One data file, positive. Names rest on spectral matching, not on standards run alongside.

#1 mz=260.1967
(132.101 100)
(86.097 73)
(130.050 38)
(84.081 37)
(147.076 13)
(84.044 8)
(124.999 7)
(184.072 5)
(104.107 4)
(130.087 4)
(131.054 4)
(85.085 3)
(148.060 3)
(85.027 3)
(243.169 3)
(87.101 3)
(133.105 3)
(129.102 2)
C12H26N3O3+; most likely C12H25N3O3 as [M+H]+. No structure assigned. Likely class: Carboxylic acids and derivatives. Retention 0.4 min.
Assigned peaks: 84.044 = C4H6NO+ (loss of C8H20N2O2); 84.081 = C5H10N+ (loss of C7H16N2O3); 86.097 = C5H12N+ (loss of C7H14N2O3); 104.107 = C5H14NO+ (loss of C7H12N2O2); 130.050 = C5H8NO3+ (loss of C7H18N2); 130.087 = C6H12NO2+ (loss of C6H14N2O); 132.101 = C6H14NO2+ (loss of C6H12N2O); 147.076 = C5H11N2O3+ (loss of C7H15N)

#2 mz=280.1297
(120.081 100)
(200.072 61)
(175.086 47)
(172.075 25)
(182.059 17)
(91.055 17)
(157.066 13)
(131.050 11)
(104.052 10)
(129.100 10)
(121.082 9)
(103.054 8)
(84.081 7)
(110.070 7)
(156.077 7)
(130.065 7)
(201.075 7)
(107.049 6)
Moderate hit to asparaginyl-phenylalanine, NC(=O)CC(N)C(=O)NC(Cc1ccccc1)C(=O)O; C13H17N3O4 as [M+H]+. The formula is firmer than the structure. Compound class: Organic acids and derivatives / Carboxylic acids and derivatives. Retention 0.8 min.
Assigned peaks: 84.081 = C5H10N+ (loss of C8H8N2O4); 91.055 = C7H7+ (loss of C6H11N3O4); 103.054 = C8H7+ (loss of C5H11N3O4); 107.049 = C7H7O+ (loss of C6H11N3O3); 130.065 = C9H8N+ (loss of C4H10N2O4); 131.050 = C9H7O+ (loss of C4H11N3O3); 157.066 = C11H9O+ (loss of C2H9N3O3); 172.075 = C11H10NO+ (loss of C2H8N2O3); 175.086 = C10H11N2O+ (loss of C3H7NO3); 182.059 = C12H8NO+ (loss of CH10N2O3); 200.072 = C12H10NO2+ (loss of CH8N2O2)

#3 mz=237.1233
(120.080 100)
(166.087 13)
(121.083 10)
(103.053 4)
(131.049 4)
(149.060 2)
C12H17N2O3+; most likely C12H16N2O3 as [M+H]+. No structure assigned. Likely class: Carboxylic acids and derivatives. Retention 0.9 min.
Possible structures for C12H16N2O3 [M+H]+ (probability): 2-(ethylcarbamoylamino)-3-phenylpropanoic acid, CCNC(=O)NC(Cc1ccccc1)C(=O)O 0.14; Ala-phe, CC(N)C(=O)NC(Cc1ccccc1)C(=O)O 0.11; beta-Ala-Phe, NCCC(=O)NC(Cc1ccccc1)C(=O)O 0.05; something else 0.70
Assigned peaks: 103.053 = C8H7+ (loss of C4H10N2O3); 166.087 = C9H12NO2+ (loss of C3H5NO)

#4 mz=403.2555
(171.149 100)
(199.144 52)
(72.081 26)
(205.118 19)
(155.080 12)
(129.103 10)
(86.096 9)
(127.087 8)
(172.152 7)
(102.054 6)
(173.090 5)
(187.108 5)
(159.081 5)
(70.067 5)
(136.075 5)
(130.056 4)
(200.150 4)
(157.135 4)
C18H35N4O6+; most likely C18H34N4O6 as [M+H]+. No structure assigned. Likely class: Polypeptides. Retention 1.0 min.
Assigned peaks: 72.081 = C4H10N+; 86.096 = C5H12N+; 102.054 = C4H8NO2+; 127.087 = C6H11N2O+; 136.075 = C8H10NO+; 155.080 = C7H11N2O2+; 159.081 = C11H11O+; 171.149 = C9H19N2O+; 173.090 = C7H13N2O3+; 187.108 = C8H15N2O3+; 199.144 = C10H19N2O2+; 205.118 = C8H17N2O4+ (loss of C10H18N2O2)

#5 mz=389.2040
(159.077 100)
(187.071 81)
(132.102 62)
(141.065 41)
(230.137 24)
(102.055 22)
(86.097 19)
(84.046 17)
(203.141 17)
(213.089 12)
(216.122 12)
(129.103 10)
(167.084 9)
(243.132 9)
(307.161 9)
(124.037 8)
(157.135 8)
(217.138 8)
C16H29N4O7+; most likely C16H28N4O7 as [M+H]+. No structure assigned. Retention 1.3 min.
Assigned peaks: 84.046 = C4H6NO+; 86.097 = C5H12N+; 102.055 = C4H8NO2+; 132.102 = C6H14NO2+; 141.065 = C6H9N2O2+; 157.135 = C8H17N2O+; 159.077 = C6H11N2O3+; 167.084 = C13H11+; 187.071 = C7H11N2O4+; 213.089 = C14H13O2+ (loss of C2H16N4O5); 216.122 = C10H18NO4+ (loss of C6H11N3O3); 230.137 = C11H20NO4+ (loss of C5H9N3O3); 243.132 = C11H19N2O4+ (loss of C5H10N2O3)

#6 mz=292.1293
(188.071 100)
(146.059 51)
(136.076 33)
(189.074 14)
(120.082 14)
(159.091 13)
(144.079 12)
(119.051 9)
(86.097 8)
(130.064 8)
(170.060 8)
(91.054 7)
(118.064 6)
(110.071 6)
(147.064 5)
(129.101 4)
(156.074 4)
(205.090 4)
Composition C14H18N3O4+; not identified further. Likely class: Carboxylic acids and derivatives. Retention 1.4 min.
Possible structures for C14H17N3O4 [M+H]+ (probability): NC(CO)C(=O)NC(Cc1c[nH]c2ccccc12)C(=O)O 0.30; Trp-Ser, NC(Cc1c[nH]c2ccccc12)C(=O)NC(CO)C(=O)O 0.03; something else 0.67
Assigned peaks: 86.097 = C5H12N+; 91.054 = C7H7+; 110.071 = C5H8N3+ (loss of C9H10O4); 118.064 = C8H8N+ (loss of C6H10N2O4); 119.051 = C8H7O+ (loss of C6H11N3O3); 130.064 = C9H8N+ (loss of C5H10N2O4); 136.076 = C8H10NO+ (loss of C6H8N2O3); 144.079 = C10H10N+ (loss of C4H8N2O4); 146.059 = C9H8NO+ (loss of C5H10N2O3); 159.091 = C10H11N2+ (loss of C4H7NO4); 170.060 = C11H8NO+ (loss of C3H10N2O3); 188.071 = C11H10NO2+ (loss of C3H8N2O2)

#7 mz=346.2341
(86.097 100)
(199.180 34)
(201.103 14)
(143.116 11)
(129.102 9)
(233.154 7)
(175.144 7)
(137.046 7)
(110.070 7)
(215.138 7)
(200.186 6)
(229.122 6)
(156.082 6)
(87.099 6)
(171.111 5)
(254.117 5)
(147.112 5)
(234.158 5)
C16H32N3O5+; most likely C16H31N3O5 as [M+H]+. No structure assigned. Retention 1.5 min.
Assigned peaks: 86.097 = C5H12N+; 110.070 = C5H8N3+; 137.046 = C4H9O5+; 143.116 = C7H15N2O+; 147.112 = C6H15N2O2+ (loss of C10H17NO3); 156.082 = C11H10N+ (loss of C5H22N2O5); 171.111 = C8H15N2O2+ (loss of C8H17NO3); 175.144 = C8H19N2O2+ (loss of C8H13NO3); 199.180 = C11H23N2O+ (loss of C5H9NO4); 215.138 = C10H19N2O3+ (loss of C6H13NO2); 233.154 = C15H21O2+ (loss of CH11N3O3); 234.158 = C13H20N3O+ (loss of C3H12O4)

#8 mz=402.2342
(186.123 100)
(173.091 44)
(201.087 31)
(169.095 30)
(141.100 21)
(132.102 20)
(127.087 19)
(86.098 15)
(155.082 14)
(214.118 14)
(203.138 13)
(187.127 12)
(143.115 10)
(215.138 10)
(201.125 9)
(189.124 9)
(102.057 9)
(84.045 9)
C17H32N5O6+; most likely C17H31N5O6 as [M+H]+. No structure assigned. Retention 1.5 min.
Assigned peaks: 84.045 = C4H6NO+; 86.098 = C5H12N+; 127.087 = C6H11N2O+; 132.102 = C6H14NO2+; 155.082 = C7H11N2O2+; 173.091 = C7H13N2O3+; 186.123 = C8H16N3O2+; 189.124 = C8H17N2O3+; 201.087 = C8H13N2O4+; 203.138 = C9H19N2O3+ (loss of C8H13N3O3); 214.118 = C9H16N3O3+ (loss of C8H16N2O3); 215.138 = C10H19N2O3+ (loss of C7H13N3O3)

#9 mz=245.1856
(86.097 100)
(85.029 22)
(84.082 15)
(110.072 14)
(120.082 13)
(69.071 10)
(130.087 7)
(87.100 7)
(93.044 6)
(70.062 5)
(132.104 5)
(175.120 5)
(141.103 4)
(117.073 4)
[M+H]+ of C12H24N2O3. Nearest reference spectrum Leucylleucine, CC(C)CC(N)C(O)=NC(CC(C)C)C(=O)O; the fit is partial, so an isomer is as likely. Could also be H-Leu-Ile-OH (CCC(C)C(NC(=O)C(N)CC(C)C)C(=O)O). Belongs to Organic acids and derivatives > Carboxylic acids and derivatives. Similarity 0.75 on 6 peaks. Retention 1.8 min.
Assigned peaks: 84.082 = C5H10N+ (loss of C7H15NO3); 86.097 = C5H12N+ (loss of C7H13NO3)

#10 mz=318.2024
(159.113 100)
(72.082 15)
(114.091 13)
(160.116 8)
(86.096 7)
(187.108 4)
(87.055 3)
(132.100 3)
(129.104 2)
C14H28N3O5+; most likely C14H27N3O5 as [M+H]+. No structure assigned. Likely class: Carboxylic acids and derivatives. Retention 2.6 min.
Possible structures for C14H27N3O5 [M+H]+ (probability): Ser-Val-Leu, CC(C)CC(NC(=O)C(NC(=O)C(N)CO)C(C)C)C(=O)O 0.14; Ser-Val-Ile, CCC(C)C(NC(=O)C(NC(=O)C(N)CO)C(C)C)C(=O)O 0.07; something else 0.79
Assigned peaks: 72.082 = C4H10N+; 86.096 = C5H12N+; 114.091 = C6H12NO+; 159.113 = C7H15N2O2+ (loss of C7H13NO3)

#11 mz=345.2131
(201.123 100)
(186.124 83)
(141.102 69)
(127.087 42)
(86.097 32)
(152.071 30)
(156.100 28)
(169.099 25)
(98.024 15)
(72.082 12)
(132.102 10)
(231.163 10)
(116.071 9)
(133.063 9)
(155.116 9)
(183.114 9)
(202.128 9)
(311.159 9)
C15H29N4O5+; most likely C15H28N4O5 as [M+H]+. No structure assigned. Retention 2.6 min.
Possible structures for C15H28N4O5 [M+H]+ (probability): Asn-Val-Leu, CC(C)CC(NC(=O)C(NC(=O)C(N)CC(N)=O)C(C)C)C(=O)O 0.19; Asn-Val-Ile, CCC(C)C(NC(=O)C(NC(=O)C(N)CC(N)=O)C(C)C)C(=O)O 0.05; something else 0.76
Assigned peaks: 86.097 = C5H12N+; 98.024 = C4H4NO2+; 116.071 = C5H10NO2+; 127.087 = C6H11N2O+; 132.102 = C6H14NO2+; 141.102 = C7H13N2O+; 152.071 = C8H10NO2+ (loss of C7H19N3O3); 155.116 = C8H15N2O+ (loss of C7H14N2O4); 169.099 = C13H13+ (loss of C2H16N4O5); 183.114 = C9H15N2O2+ (loss of C6H14N2O3); 186.124 = C8H16N3O2+ (loss of C7H13NO3); 201.123 = C9H17N2O3+ (loss of C6H12N2O2)

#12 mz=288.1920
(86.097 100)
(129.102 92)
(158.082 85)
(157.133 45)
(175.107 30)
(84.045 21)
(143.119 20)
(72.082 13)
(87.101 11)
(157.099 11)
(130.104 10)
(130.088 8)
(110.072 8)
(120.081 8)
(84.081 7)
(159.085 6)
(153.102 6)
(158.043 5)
C13H26N3O4+; most likely C13H25N3O4 as [M+H]+. No structure assigned. Likely class: Carboxylic acids and derivatives. Retention 2.6 min.
Assigned peaks: 72.082 = C4H10N+; 84.045 = C4H6NO+; 84.081 = C5H10N+; 86.097 = C5H12N+; 110.072 = C5H8N3+ (loss of C8H18O4); 130.088 = C6H12NO2+ (loss of C7H14N2O2); 143.119 = C7H15N2O+ (loss of C6H11NO3); 153.102 = C8H13N2O+ (loss of C5H13NO3); 157.133 = C8H17N2O+ (loss of C5H9NO3); 158.043 = C6H8NO4+ (loss of C7H18N2); 158.082 = C7H12NO3+ (loss of C6H14N2O); 175.107 = C7H15N2O3+ (loss of C6H11NO)

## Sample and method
Source given for the study: food metagenome
MS platform: maXis
Run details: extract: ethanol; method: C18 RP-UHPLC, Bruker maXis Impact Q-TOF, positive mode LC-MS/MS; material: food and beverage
Project: Global Foodomics dataset 3500
Repository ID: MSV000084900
